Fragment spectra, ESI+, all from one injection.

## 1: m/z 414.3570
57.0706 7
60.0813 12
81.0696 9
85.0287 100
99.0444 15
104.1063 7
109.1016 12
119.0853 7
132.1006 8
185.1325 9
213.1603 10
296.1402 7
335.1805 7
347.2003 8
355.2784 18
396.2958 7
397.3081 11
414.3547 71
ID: Composition C24H48NO4+; not identified further. Confidence 0.97.
Annotated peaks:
414.3547 C24H48NO4+ precursor
185.1325 C14H17+
119.0853 C9H11+
109.1016 C8H13+
104.1063 C5H14NO+
99.0444 C5H7O2+
85.0287 C4H5O2+
81.0696 C6H9+
60.0813 C3H10N+
57.0706 C4H9+

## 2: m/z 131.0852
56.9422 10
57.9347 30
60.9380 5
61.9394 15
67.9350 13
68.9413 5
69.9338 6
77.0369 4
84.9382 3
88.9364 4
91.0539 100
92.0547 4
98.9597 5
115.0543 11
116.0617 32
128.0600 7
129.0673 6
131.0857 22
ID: Composition C10H11+; not identified further. Confidence 1.00.
Annotated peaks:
131.0857 C10H11+ precursor
116.0617 C9H8+•
115.0543 C9H7+ (loss of CH4)
91.0539 C7H7+ (loss of C3H4)

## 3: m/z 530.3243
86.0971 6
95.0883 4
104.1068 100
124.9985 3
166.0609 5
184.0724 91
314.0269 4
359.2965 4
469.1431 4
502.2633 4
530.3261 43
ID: LPC 19:4, C27H48NO7P, [M+H]+; lysophosphatidylcholine by its class-specific fragments.
Annotated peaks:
530.3261 C27H49NO7P+ precursor
184.0724 C5H15NO4P+
104.1068 C5H14NO+
86.0971 C5H12N+

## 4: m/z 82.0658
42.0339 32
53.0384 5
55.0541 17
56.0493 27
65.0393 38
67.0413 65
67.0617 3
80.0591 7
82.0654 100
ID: Composition C5H8N+; not identified further. Confidence 0.92.
Annotated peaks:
65.0393 C5H5+ (loss of NH3)
56.0493 C3H6N+ (loss of C2H2)
55.0541 C4H7+ (loss of HCN)
53.0384 C4H5+ (loss of CH3N)
42.0339 C2H4N+ (loss of C3H4)
Possible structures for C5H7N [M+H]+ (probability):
0.14 2-Methyl-1H-pyrrole, Cc1ccc[nH]1
0.06 1-Methylpyrrole, Cn1cccc1
0.80 none of these

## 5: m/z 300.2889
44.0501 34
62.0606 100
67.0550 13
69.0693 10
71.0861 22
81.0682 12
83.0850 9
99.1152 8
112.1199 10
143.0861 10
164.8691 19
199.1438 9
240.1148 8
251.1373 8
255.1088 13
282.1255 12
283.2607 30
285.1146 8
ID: N-acylethanolamine; NAE 16:0; C18H37NO2; [M+H]+.
Annotated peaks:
83.0850 C6H11+
71.0861 C5H11+
69.0693 C5H9+
67.0550 C5H7+
62.0606 C2H8NO+
44.0501 C2H6N+

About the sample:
Organism: Homo sapiens
Instrument: 6545 Q-TOF LC/MS
Study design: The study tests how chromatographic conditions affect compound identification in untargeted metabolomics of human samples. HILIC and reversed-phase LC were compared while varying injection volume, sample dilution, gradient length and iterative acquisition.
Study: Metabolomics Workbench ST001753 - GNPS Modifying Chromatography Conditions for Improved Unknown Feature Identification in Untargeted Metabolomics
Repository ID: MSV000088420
